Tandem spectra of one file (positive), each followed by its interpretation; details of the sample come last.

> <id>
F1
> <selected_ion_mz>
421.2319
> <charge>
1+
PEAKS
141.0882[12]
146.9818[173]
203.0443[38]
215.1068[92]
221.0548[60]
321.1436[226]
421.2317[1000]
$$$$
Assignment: C18H39NaO7P+; most likely C18H39O7P as [M+Na]+. No structure assigned. Confidence 0.99. Retention 604 s.
Peak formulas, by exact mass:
- 421.2317: C18H39NaO7P+ (precursor)
- 321.1436: C12H27NaO6P+
- 221.0548: C6H15NaO5P+
- 203.0443: C6H13NaO4P+
- 146.9818: C2H5NaO4P+
- 141.0882: C6H14NaO2+
Possible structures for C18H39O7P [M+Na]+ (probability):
- Tri(butoxyethyl)phosphate, CCCCOCCOP(=O)(OCCOCCCC)OCCOCCCC (0.17)
- other (0.83)

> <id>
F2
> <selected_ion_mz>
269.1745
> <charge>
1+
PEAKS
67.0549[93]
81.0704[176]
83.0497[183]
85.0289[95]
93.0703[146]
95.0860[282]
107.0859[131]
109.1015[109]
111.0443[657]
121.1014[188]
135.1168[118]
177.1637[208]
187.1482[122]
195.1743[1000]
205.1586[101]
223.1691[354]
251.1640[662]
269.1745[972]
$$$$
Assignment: Ion formula C15H25O4+; adduct and structure open. Confidence 0.99. Retention 592 s.
Peak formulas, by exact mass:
- 269.1745: C15H25O4+ (precursor)
- 251.1640: C15H23O3+ loss of H2O
- 223.1691: C14H23O2+ loss of CH2O2
- 205.1586: C14H21O+ loss of CH2O2 + H2O
- 195.1743: C13H23O+ loss of C2H2O3
- 187.1482: C14H19+ loss of CH6O4
- 177.1637: C13H21+ loss of C2H4O4
- 135.1168: C10H15+
- 121.1014: C9H13+
- 111.0443: C6H7O2+
- 109.1015: C8H13+
- 107.0859: C8H11+
- 95.0860: C7H11+
- 93.0703: C7H9+
- 85.0289: C4H5O2+
- 83.0497: C5H7O+
- 81.0704: C6H9+
- 67.0549: C5H7+

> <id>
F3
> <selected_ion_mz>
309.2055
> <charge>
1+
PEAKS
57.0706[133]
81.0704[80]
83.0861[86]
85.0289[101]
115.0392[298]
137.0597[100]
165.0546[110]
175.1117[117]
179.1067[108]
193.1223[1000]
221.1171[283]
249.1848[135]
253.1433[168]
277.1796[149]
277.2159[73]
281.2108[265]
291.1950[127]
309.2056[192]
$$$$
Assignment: Ion formula C18H29O4+; adduct and structure open. Confidence 1.00. Retention 594 s.
Peak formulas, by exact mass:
- 309.2056: C18H29O4+ (precursor)
- 291.1950: C18H27O3+ loss of H2O
- 281.2108: C17H29O3+ loss of CO
- 277.1796: C17H25O3+ loss of CH4O
- 253.1433: C14H21O4+ loss of C4H8
- 249.1848: C16H25O2+ loss of C2H4O2
- 221.1171: C13H17O3+ loss of C5H12O
- 193.1223: C12H17O2+
- 179.1067: C11H15O2+
- 175.1117: C12H15O+
- 165.0546: C9H9O3+
- 137.0597: C8H9O2+
- 115.0392: C5H7O3+
- 85.0289: C4H5O2+
- 83.0861: C6H11+
- 81.0704: C6H9+
- 57.0706: C4H9+

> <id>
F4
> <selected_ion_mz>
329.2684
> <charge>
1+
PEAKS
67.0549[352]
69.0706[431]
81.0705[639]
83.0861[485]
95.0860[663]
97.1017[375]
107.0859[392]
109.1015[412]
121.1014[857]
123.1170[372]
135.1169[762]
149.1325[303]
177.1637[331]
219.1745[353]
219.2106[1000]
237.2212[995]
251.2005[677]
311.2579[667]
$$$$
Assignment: C19H37O4+; most likely C19H36O4 as [M+H]+. No structure assigned. Confidence 0.95. Retention 597 s.
Peak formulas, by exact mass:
- 311.2579: C19H35O3+ loss of H2O
- 251.2005: C16H27O2+ loss of C3H10O2
- 237.2212: C16H29O+ loss of C3H8O3
- 219.2106: C16H27+
- 177.1637: C13H21+
- 149.1325: C11H17+
- 135.1169: C10H15+
- 123.1170: C9H15+
- 121.1014: C9H13+
- 109.1015: C8H13+
- 107.0859: C8H11+
- 97.1017: C7H13+
- 95.0860: C7H11+
- 83.0861: C6H11+
- 81.0705: C6H9+
- 69.0706: C5H9+
- 67.0549: C5H7+

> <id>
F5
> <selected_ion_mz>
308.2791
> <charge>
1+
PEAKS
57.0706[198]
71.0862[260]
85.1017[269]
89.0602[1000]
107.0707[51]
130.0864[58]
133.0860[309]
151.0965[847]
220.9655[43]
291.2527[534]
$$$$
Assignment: C16H38NO4+; most likely C16H34O4 as [M+NH4]+. No structure assigned. Confidence 0.97. Retention 605 s.
Peak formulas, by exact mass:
- 291.2527: C16H35O4+ loss of NH3
- 151.0965: C6H15O4+
- 107.0707: C4H11O3+
- 85.1017: C6H13+
- 71.0862: C5H11+
- 57.0706: C4H9+
Possible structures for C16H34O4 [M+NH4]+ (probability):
- 2-[2-(2-decoxyethoxy)ethoxy]ethanol, CCCCCCCCCCOCCOCCOCCO (0.49)
- 2-[2-[2-(8-methylnonoxy)ethoxy]ethoxy]ethanol, CC(C)CCCCCCCOCCOCCOCCO (0.14)
- 2-[2-[2-(3-methylnonoxy)ethoxy]ethoxy]ethanol, CCCCCCC(C)CCOCCOCCOCCO (0.06)
- 2-[2-[2-(7-methylnonoxy)ethoxy]ethoxy]ethanol, CCC(C)CCCCCCOCCOCCOCCO (0.04)
- other (0.27)

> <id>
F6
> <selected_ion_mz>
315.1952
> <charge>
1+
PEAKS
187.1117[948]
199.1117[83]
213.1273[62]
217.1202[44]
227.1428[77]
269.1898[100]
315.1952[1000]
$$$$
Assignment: Tentative: 1,4a-dimethyl-9-oxo-7-propan-2-yl-3,4,10,10a-tetrahydro-2H-phenanthrene-1-carboxylic acid (C20H26O3, [M+H]+), CC(C)c1ccc2c(c1)C(=O)CC1C(C)(C(=O)O)CCCC21C, or a close isomer. Retention 597 s.
Peak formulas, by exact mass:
- 315.1952: C20H27O3+ (precursor)
- 269.1898: C19H25O+ loss of CH2O2
- 227.1428: C16H19O+ loss of C4H8O2
- 213.1273: C15H17O+
- 199.1117: C14H15O+
- 187.1117: C13H15O+

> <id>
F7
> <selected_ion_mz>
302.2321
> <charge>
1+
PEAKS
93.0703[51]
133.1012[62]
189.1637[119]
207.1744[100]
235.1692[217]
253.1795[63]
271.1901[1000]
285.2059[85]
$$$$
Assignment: Ion formula C16H32NO4+; adduct and structure open. Confidence 1.00. Retention 591 s.
Peak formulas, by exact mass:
- 285.2059: C16H29O4+ loss of NH3
- 271.1901: C15H27O4+ loss of CH5N
- 253.1795: C15H25O3+ loss of CH7NO
- 235.1692: C15H23O2+ loss of CH9NO2
- 207.1744: C14H23O+ loss of C2H9NO3
- 189.1637: C14H21+
- 133.1012: C10H13+
- 93.0703: C7H9+

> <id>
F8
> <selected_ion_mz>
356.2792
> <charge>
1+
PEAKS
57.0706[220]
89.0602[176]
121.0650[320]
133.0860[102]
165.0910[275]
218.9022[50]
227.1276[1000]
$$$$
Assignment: Ion formula C20H38NO4+; adduct and structure open. Confidence 1.00. Retention 609 s.
Peak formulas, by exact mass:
- 227.1276: C12H19O4+
- 165.0910: C10H13O2+
- 121.0650: C8H9O+
- 57.0706: C4H9+

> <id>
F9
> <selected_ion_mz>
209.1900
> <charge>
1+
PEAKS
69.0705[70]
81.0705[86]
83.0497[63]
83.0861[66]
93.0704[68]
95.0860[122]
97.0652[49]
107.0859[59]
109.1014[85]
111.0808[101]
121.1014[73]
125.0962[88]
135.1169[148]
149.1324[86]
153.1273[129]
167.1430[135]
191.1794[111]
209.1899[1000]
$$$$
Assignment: Ion formula C14H25O+; adduct and structure open. Confidence 1.00. Retention 610 s.
Peak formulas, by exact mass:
- 209.1899: C14H25O+ (precursor)
- 191.1794: C14H23+ loss of H2O
- 167.1430: C11H19O+ loss of C3H6
- 153.1273: C10H17O+ loss of C4H8
- 149.1324: C11H17+ loss of C3H8O
- 135.1169: C10H15+ loss of C4H10O
- 125.0962: C8H13O+ loss of C6H12
- 121.1014: C9H13+ loss of C5H12O
- 111.0808: C7H11O+ loss of C7H14
- 109.1014: C8H13+
- 107.0859: C8H11+
- 97.0652: C6H9O+
- 95.0860: C7H11+
- 93.0704: C7H9+
- 83.0861: C6H11+
- 83.0497: C5H7O+
- 81.0705: C6H9+
- 69.0705: C5H9+

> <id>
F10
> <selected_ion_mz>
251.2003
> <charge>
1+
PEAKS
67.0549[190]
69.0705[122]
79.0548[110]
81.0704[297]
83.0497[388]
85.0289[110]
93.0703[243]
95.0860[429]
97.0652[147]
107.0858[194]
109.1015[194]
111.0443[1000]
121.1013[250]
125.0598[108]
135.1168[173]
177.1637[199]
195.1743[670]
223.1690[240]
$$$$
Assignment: Ion formula C16H27O2+; adduct and structure open. Confidence 1.00. Retention 593 s.
Peak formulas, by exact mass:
- 223.1690: C14H23O2+ loss of C2H4
- 195.1743: C13H23O+ loss of C3H4O
- 177.1637: C13H21+ loss of C3H6O2
- 135.1168: C10H15+
- 125.0598: C7H9O2+
- 121.1013: C9H13+
- 111.0443: C6H7O2+
- 109.1015: C8H13+
- 107.0858: C8H11+
- 97.0652: C6H9O+
- 95.0860: C7H11+
- 93.0703: C7H9+
- 85.0289: C4H5O2+
- 83.0497: C5H7O+
- 81.0704: C6H9+
- 79.0548: C6H7+
- 69.0705: C5H9+
- 67.0549: C5H7+

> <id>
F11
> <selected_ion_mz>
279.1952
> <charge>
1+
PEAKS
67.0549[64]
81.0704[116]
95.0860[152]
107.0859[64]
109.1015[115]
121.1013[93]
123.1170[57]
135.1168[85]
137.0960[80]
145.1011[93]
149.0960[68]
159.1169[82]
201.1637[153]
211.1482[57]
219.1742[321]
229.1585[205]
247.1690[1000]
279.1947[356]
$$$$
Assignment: Ion formula C17H27O3+; adduct and structure open. Confidence 1.00. Retention 591 s.
Peak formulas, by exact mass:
- 279.1947: C17H27O3+ (precursor)
- 247.1690: C16H23O2+ loss of CH4O
- 229.1585: C16H21O+ loss of CH6O2
- 219.1742: C15H23O+ loss of C2H4O2
- 211.1482: C16H19+ loss of CH8O3
- 201.1637: C15H21+ loss of C2H6O3
- 159.1169: C12H15+
- 149.0960: C10H13O+
- 145.1011: C11H13+
- 137.0960: C9H13O+
- 135.1168: C10H15+
- 123.1170: C9H15+
- 121.1013: C9H13+
- 109.1015: C8H13+
- 107.0859: C8H11+
- 95.0860: C7H11+
- 81.0704: C6H9+
- 67.0549: C5H7+

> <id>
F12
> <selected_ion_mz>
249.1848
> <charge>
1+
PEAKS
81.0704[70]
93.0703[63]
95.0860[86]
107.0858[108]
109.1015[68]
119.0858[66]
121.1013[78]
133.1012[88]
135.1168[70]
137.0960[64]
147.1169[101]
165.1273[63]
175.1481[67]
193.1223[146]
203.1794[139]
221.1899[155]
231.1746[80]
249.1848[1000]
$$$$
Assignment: Ion formula C16H25O2+; adduct and structure open. Confidence 1.00. Retention 601 s.
Peak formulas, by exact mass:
- 249.1848: C16H25O2+ (precursor)
- 231.1746: C16H23O+ loss of H2O
- 221.1899: C15H25O+ loss of CO
- 203.1794: C15H23+ loss of CH2O2
- 193.1223: C12H17O2+ loss of C4H8
- 175.1481: C13H19+ loss of C3H6O2
- 165.1273: C11H17O+ loss of C5H8O
- 147.1169: C11H15+
- 137.0960: C9H13O+
- 135.1168: C10H15+
- 133.1012: C10H13+
- 121.1013: C9H13+
- 119.0858: C9H11+
- 109.1015: C8H13+
- 107.0858: C8H11+
- 95.0860: C7H11+
- 93.0703: C7H9+
- 81.0704: C6H9+

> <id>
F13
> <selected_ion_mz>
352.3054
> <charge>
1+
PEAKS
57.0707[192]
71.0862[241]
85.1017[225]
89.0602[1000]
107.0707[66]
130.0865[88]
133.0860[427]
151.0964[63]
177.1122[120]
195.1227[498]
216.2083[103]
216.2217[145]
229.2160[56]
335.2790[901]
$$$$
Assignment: C18H42NO5+; most likely C18H38O5 as [M+NH4]+. No structure assigned. Likely class: Organooxygen compounds. Confidence 0.96. Retention 605 s.
Peak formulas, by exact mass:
- 335.2790: C18H39O5+ loss of NH3
- 195.1227: C8H19O5+
- 151.0964: C6H15O4+
- 107.0707: C4H11O3+
- 85.1017: C6H13+
- 71.0862: C5H11+
- 57.0707: C4H9+
Possible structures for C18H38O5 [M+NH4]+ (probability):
- 2-[2-[2-(2-decoxyethoxy)ethoxy]ethoxy]ethanol, CCCCCCCCCCOCCOCCOCCOCCO (0.37)
- 2-[2-[2-[2-(8-methylnonoxy)ethoxy]ethoxy]ethoxy]ethanol, CC(C)CCCCCCCOCCOCCOCCOCCO (0.05)
- other (0.58)

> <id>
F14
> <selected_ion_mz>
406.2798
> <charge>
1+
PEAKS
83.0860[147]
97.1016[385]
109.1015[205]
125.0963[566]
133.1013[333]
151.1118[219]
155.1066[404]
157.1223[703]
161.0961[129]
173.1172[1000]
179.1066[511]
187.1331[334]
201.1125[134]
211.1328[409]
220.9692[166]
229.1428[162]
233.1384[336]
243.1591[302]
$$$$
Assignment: C20H40NO7+; most likely C20H36O7 as [M+NH4]+. No structure assigned. Confidence 0.95. Retention 595 s.
Peak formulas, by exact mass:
- 243.1591: C13H23O4+
- 233.1384: C11H21O5+
- 211.1328: C12H19O3+
- 201.1125: C10H17O4+
- 187.1331: C10H19O3+
- 179.1066: C11H15O2+
- 173.1172: C9H17O3+
- 161.0961: C11H13O+
- 157.1223: C9H17O2+
- 155.1066: C9H15O2+
- 151.1118: C10H15O+
- 133.1013: C10H13+
- 125.0963: C8H13O+
- 109.1015: C8H13+
- 97.1016: C7H13+
- 83.0860: C6H11+

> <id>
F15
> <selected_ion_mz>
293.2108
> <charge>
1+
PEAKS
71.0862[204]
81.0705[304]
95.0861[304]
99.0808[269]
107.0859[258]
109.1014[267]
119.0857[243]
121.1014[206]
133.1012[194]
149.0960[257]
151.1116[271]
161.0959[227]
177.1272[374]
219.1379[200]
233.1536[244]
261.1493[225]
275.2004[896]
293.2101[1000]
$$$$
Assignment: Ion formula C18H29O3+; adduct and structure open. Confidence 1.00. Retention 588 s.
Peak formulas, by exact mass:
- 293.2101: C18H29O3+ (precursor)
- 275.2004: C18H27O2+ loss of H2O
- 233.1536: C15H21O2+ loss of C3H8O
- 219.1379: C14H19O2+ loss of C4H10O
- 177.1272: C12H17O+
- 161.0959: C11H13O+
- 151.1116: C10H15O+
- 149.0960: C10H13O+
- 133.1012: C10H13+
- 121.1014: C9H13+
- 119.0857: C9H11+
- 109.1014: C8H13+
- 107.0859: C8H11+
- 99.0808: C6H11O+
- 95.0861: C7H11+
- 81.0705: C6H9+
- 71.0862: C5H11+

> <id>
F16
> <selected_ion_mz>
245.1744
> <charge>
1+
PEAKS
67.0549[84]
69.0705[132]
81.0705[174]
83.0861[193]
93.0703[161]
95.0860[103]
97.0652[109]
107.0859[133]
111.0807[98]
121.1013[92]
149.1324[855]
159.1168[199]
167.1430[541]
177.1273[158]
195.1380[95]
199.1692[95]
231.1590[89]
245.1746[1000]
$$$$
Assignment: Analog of Dodecanedioic acid (O=C(O)CCCCCCCCCCC(=O)O); mass difference +14.0157, +CH2. That gives C13H24O4 ([M+H]+). Probably one more CH2 (methylated form or homolog); the site is not known. Retention 606 s.
Peak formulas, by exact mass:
- 245.1746: C13H25O4+ (precursor)
- 231.1590: C12H23O4+ loss of CH2
- 199.1692: C12H23O2+ loss of CH2O2
- 195.1380: C12H19O2+ loss of CH6O2
- 177.1273: C12H17O+ loss of CH8O3
- 167.1430: C11H19O+ loss of C2H6O3
- 159.1168: C12H15+ loss of CH10O4
- 149.1324: C11H17+ loss of C2H8O4
- 121.1013: C9H13+
- 111.0807: C7H11O+
- 107.0859: C8H11+
- 97.0652: C6H9O+
- 95.0860: C7H11+
- 93.0703: C7H9+
- 83.0861: C6H11+
- 81.0705: C6H9+
- 69.0705: C5H9+
- 67.0549: C5H7+

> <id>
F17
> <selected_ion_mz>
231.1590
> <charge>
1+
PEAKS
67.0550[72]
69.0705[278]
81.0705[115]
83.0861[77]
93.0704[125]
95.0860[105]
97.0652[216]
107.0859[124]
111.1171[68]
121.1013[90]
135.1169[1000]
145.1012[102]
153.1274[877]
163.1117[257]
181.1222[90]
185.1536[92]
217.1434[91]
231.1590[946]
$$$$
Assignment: Ion formula C12H23O4+; adduct and structure open. Confidence 1.00. Retention 584 s.
Peak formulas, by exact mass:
- 231.1590: C12H23O4+ (precursor)
- 217.1434: C11H21O4+ loss of CH2
- 185.1536: C11H21O2+ loss of CH2O2
- 181.1222: C11H17O2+ loss of CH6O2
- 163.1117: C11H15O+ loss of CH8O3
- 153.1274: C10H17O+ loss of C2H6O3
- 145.1012: C11H13+ loss of CH10O4
- 135.1169: C10H15+ loss of C2H8O4
- 121.1013: C9H13+
- 111.1171: C8H15+
- 107.0859: C8H11+
- 97.0652: C6H9O+
- 95.0860: C7H11+
- 93.0704: C7H9+
- 83.0861: C6H11+
- 81.0705: C6H9+
- 69.0705: C5H9+
- 67.0550: C5H7+

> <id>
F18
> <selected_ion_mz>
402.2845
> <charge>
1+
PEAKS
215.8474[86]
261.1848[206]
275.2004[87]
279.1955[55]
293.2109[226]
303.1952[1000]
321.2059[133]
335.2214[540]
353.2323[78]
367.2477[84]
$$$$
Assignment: C21H40NO6+; most likely C21H36O6 as [M+NH4]+. No structure assigned. Confidence 0.99. Retention 607 s.
Peak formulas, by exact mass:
- 367.2477: C21H35O5+ loss of H2O + NH3
- 353.2323: C20H33O5+ loss of CH7NO
- 335.2214: C20H31O4+ loss of CH9NO2
- 321.2059: C19H29O4+ loss of C2H11NO2
- 303.1952: C19H27O3+ loss of C2H13NO3
- 293.2109: C18H29O3+
- 275.2004: C18H27O2+

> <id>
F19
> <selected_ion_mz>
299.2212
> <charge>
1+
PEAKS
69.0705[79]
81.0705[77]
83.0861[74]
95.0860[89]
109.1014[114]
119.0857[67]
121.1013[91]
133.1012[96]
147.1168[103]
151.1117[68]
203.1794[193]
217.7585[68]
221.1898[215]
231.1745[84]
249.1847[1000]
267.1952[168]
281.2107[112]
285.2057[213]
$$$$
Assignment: Ion formula C17H31O4+; adduct and structure open. Confidence 1.00. Retention 601 s.
Peak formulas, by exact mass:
- 285.2057: C16H29O4+ loss of CH2
- 281.2107: C17H29O3+ loss of H2O
- 267.1952: C16H27O3+ loss of CH4O
- 249.1847: C16H25O2+ loss of CH6O2
- 231.1745: C16H23O+ loss of CH8O3
- 221.1898: C15H25O+ loss of C2H6O3
- 203.1794: C15H23+ loss of C2H8O4
- 151.1117: C10H15O+
- 147.1168: C11H15+
- 133.1012: C10H13+
- 121.1013: C9H13+
- 119.0857: C9H11+
- 109.1014: C8H13+
- 95.0860: C7H11+
- 83.0861: C6H11+
- 81.0705: C6H9+
- 69.0705: C5H9+

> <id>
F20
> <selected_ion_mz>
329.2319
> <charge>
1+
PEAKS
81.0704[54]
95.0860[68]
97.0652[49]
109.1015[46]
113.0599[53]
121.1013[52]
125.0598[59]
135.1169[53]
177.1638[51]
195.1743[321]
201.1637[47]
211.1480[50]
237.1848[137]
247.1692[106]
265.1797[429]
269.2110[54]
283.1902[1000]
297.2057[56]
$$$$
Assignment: C18H33O5+; most likely C18H32O5 as [M+H]+. No structure assigned. Confidence 0.84. Retention 603 s.
Peak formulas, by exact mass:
- 297.2057: C17H29O4+ loss of CH4O
- 283.1902: C16H27O4+ loss of C2H6O
- 269.2110: C16H29O3+ loss of C2H4O2
- 265.1797: C16H25O3+ loss of C2H8O2
- 247.1692: C16H23O2+ loss of C2H10O3
- 237.1848: C15H25O2+ loss of C3H8O3
- 211.1480: C16H19+
- 201.1637: C15H21+
- 195.1743: C13H23O+
- 177.1638: C13H21+
- 135.1169: C10H15+
- 125.0598: C7H9O2+
- 121.1013: C9H13+
- 113.0599: C6H9O2+
- 109.1015: C8H13+
- 97.0652: C6H9O+
- 95.0860: C7H11+
- 81.0704: C6H9+

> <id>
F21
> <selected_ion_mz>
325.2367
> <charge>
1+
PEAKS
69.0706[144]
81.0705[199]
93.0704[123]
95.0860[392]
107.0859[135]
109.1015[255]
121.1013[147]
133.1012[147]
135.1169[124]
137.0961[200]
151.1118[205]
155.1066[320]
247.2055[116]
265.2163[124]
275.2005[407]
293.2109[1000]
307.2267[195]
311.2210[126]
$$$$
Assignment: Ion formula C19H33O4+; adduct and structure open. Confidence 1.00. Retention 607 s.
Peak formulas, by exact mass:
- 307.2267: C19H31O3+ loss of H2O
- 293.2109: C18H29O3+ loss of CH4O
- 275.2005: C18H27O2+ loss of CH6O2
- 265.2163: C17H29O2+ loss of C2H4O2
- 247.2055: C17H27O+ loss of C2H6O3
- 155.1066: C9H15O2+
- 151.1118: C10H15O+
- 137.0961: C9H13O+
- 135.1169: C10H15+
- 133.1012: C10H13+
- 121.1013: C9H13+
- 109.1015: C8H13+
- 107.0859: C8H11+
- 95.0860: C7H11+
- 93.0704: C7H9+
- 81.0705: C6H9+
- 69.0706: C5H9+

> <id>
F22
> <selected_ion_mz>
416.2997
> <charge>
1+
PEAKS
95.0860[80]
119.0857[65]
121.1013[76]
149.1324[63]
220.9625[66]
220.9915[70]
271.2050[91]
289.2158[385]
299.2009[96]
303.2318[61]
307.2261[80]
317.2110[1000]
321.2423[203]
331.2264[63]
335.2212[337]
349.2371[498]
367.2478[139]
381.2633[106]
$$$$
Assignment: C22H42NO6+; most likely C22H38O6 as [M+NH4]+. No structure assigned. Confidence 0.98. Retention 607 s.
Peak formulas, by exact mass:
- 381.2633: C22H37O5+ loss of H2O + NH3
- 367.2478: C21H35O5+ loss of CH7NO
- 349.2371: C21H33O4+ loss of CH9NO2
- 331.2264: C21H31O3+ loss of CH11NO3
- 321.2423: C20H33O3+ loss of C2H9NO3
- 317.2110: C20H29O3+ loss of C2H13NO3
- 303.2318: C20H31O2+
- 299.2009: C20H27O2+
- 289.2158: C19H29O2+
- 149.1324: C11H17+
- 121.1013: C9H13+
- 119.0857: C9H11+
- 95.0860: C7H11+

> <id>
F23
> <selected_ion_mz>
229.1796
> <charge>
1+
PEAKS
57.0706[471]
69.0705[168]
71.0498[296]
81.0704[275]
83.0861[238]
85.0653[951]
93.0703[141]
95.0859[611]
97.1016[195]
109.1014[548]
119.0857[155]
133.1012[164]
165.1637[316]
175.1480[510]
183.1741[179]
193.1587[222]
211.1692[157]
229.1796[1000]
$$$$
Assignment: Level 3: related to the [M+H]+ ion of 12-Hydroxy lauric acid, O=C(O)CCCCCCCCCCCO, with +C (+12.0000 Da). Likely C13H24O3, observed as [M+H]+. The formula is firmer than the structure. Retention 594 s.
Peak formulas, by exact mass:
- 229.1796: C13H25O3+ (precursor)
- 211.1692: C13H23O2+ loss of H2O
- 193.1587: C13H21O+ loss of 2 H2O
- 175.1480: C13H19+ loss of 3 H2O
- 133.1012: C10H13+ loss of C3H12O3
- 119.0857: C9H11+
- 109.1014: C8H13+
- 97.1016: C7H13+
- 95.0859: C7H11+
- 93.0703: C7H9+
- 85.0653: C5H9O+
- 83.0861: C6H11+
- 81.0704: C6H9+
- 71.0498: C4H7O+
- 69.0705: C5H9+
- 57.0706: C4H9+

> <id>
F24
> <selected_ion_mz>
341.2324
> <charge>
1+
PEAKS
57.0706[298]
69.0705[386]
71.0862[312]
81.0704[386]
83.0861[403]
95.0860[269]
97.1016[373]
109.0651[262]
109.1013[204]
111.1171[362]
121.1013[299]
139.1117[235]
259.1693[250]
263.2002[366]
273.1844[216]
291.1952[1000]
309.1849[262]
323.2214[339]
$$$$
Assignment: Ion formula C19H33O5+; adduct and structure open. Confidence 0.99. Retention 602 s.
Peak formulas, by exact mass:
- 323.2214: C19H31O4+ loss of H2O
- 291.1952: C18H27O3+ loss of CH6O2
- 273.1844: C18H25O2+ loss of CH8O3
- 263.2002: C17H27O2+ loss of C2H6O3
- 259.1693: C17H23O2+ loss of C2H10O3
- 139.1117: C9H15O+
- 121.1013: C9H13+
- 111.1171: C8H15+
- 109.1013: C8H13+
- 109.0651: C7H9O+
- 97.1016: C7H13+
- 95.0860: C7H11+
- 83.0861: C6H11+
- 81.0704: C6H9+
- 71.0862: C5H11+
- 69.0705: C5H9+
- 57.0706: C4H9+

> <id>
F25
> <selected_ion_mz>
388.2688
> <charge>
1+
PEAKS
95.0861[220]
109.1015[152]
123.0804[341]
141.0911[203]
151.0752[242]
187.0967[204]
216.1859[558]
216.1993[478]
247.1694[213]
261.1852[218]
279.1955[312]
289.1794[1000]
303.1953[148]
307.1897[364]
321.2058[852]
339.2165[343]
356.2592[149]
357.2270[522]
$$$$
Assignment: C20H38NO6+; most likely C20H34O6 as [M+NH4]+. No structure assigned. Confidence 0.93. Retention 591 s.
Peak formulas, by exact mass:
- 357.2270: C19H33O6+ loss of CH5N
- 339.2165: C19H31O5+ loss of CH7NO
- 321.2058: C19H29O4+ loss of CH9NO2
- 303.1953: C19H27O3+ loss of CH11NO3
- 289.1794: C18H25O3+ loss of C2H13NO3
- 279.1955: C17H27O3+
- 261.1852: C17H25O2+
- 187.0967: C9H15O4+
- 151.0752: C9H11O2+
- 141.0911: C8H13O2+
- 123.0804: C8H11O+
- 109.1015: C8H13+
- 95.0861: C7H11+

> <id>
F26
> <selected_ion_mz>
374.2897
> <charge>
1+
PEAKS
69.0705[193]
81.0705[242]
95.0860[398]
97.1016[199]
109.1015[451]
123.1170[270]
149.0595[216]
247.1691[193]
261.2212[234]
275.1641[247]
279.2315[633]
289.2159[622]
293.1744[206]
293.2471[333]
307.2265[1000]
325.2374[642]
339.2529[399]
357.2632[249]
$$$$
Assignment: Ion formula C20H40NO5+; adduct and structure open. Confidence 1.00. Retention 602 s.
Peak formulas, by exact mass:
- 357.2632: C20H37O5+ loss of NH3
- 339.2529: C20H35O4+ loss of H2O + NH3
- 325.2374: C19H33O4+ loss of CH7NO
- 307.2265: C19H31O3+ loss of CH9NO2
- 293.2471: C19H33O2+ loss of CH7NO3
- 289.2159: C19H29O2+ loss of CH11NO3
- 279.2315: C18H31O2+ loss of C2H9NO3
- 261.2212: C18H29O+
- 149.0595: C9H9O2+
- 123.1170: C9H15+
- 109.1015: C8H13+
- 97.1016: C7H13+
- 95.0860: C7H11+
- 81.0705: C6H9+
- 69.0705: C5H9+

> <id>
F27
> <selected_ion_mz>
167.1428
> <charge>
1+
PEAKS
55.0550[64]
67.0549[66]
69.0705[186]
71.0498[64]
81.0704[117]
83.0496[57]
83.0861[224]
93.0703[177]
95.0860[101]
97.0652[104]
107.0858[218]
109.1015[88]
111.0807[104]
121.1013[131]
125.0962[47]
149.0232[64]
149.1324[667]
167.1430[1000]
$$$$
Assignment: Ion formula C11H19O+; adduct and structure open. Confidence 1.00. Retention 607 s.
Peak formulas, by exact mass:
- 167.1430: C11H19O+ (precursor)
- 149.1324: C11H17+ loss of H2O
- 125.0962: C8H13O+ loss of C3H6
- 121.1013: C9H13+ loss of C2H6O
- 111.0807: C7H11O+ loss of C4H8
- 109.1015: C8H13+ loss of C3H6O
- 107.0858: C8H11+ loss of C3H8O
- 97.0652: C6H9O+ loss of C5H10
- 95.0860: C7H11+ loss of C4H8O
- 93.0703: C7H9+ loss of C4H10O
- 83.0861: C6H11+ loss of C5H8O
- 83.0496: C5H7O+ loss of C6H12
- 81.0704: C6H9+ loss of C5H10O
- 71.0498: C4H7O+ loss of C7H12
- 69.0705: C5H9+ loss of C6H10O
- 67.0549: C5H7+
- 55.0550: C4H7+

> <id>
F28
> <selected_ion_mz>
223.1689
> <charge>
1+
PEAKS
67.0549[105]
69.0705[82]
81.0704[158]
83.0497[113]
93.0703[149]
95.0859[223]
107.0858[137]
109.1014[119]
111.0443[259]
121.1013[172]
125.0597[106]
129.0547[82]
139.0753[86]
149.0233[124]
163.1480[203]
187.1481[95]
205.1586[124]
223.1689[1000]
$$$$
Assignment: Ion formula C14H23O2+; adduct and structure open. Confidence 1.00. Retention 593 s.
Peak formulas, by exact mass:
- 223.1689: C14H23O2+ (precursor)
- 205.1586: C14H21O+ loss of H2O
- 187.1481: C14H19+ loss of 2 H2O
- 163.1480: C12H19+ loss of C2H4O2
- 139.0753: C8H11O2+ loss of C6H12
- 125.0597: C7H9O2+ loss of C7H14
- 121.1013: C9H13+
- 111.0443: C6H7O2+
- 109.1014: C8H13+
- 107.0858: C8H11+
- 95.0859: C7H11+
- 93.0703: C7H9+
- 83.0497: C5H7O+
- 81.0704: C6H9+
- 69.0705: C5H9+
- 67.0549: C5H7+

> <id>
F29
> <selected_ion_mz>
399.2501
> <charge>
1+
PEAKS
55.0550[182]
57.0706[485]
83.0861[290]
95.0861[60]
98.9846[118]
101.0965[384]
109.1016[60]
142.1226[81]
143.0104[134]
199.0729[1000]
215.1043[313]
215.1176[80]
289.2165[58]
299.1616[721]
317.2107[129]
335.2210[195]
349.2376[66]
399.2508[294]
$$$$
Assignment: C18H39O7P, seen as [M+H]+; assigned to Tri(butoxyethyl)phosphate, CCCCOCCOP(=O)(OCCOCCCC)OCCOCCCC. Confidence 0.92. Retention 608 s.
Peak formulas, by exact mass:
- 399.2508: C18H40O7P+ (precursor)
- 299.1616: C12H28O6P+ (*OP(=O)(OCCOCCCC)OCCOCCCC)
- 215.1043: C7H20O5P+
- 199.0729: C6H16O5P+
- 143.0104: C2H8O5P+
- 109.1016: C8H13+
- 101.0965: C6H13O+ (*CCOCCCC)
- 98.9846: H4O4P+
- 95.0861: C7H11+
- 83.0861: C6H11+
- 57.0706: C4H9+ (*CCCC)
- 55.0550: C4H7+
Possible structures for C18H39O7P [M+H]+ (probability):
- Tri(butoxyethyl)phosphate, CCCCOCCOP(=O)(OCCOCCCC)OCCOCCCC (0.92)
- other (0.08)

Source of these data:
Source given for the study: environmental samples
Sample: method: laboratory 8; extract: PPL solid-phase extraction; material: algae extract 15% in marine DOM
Project: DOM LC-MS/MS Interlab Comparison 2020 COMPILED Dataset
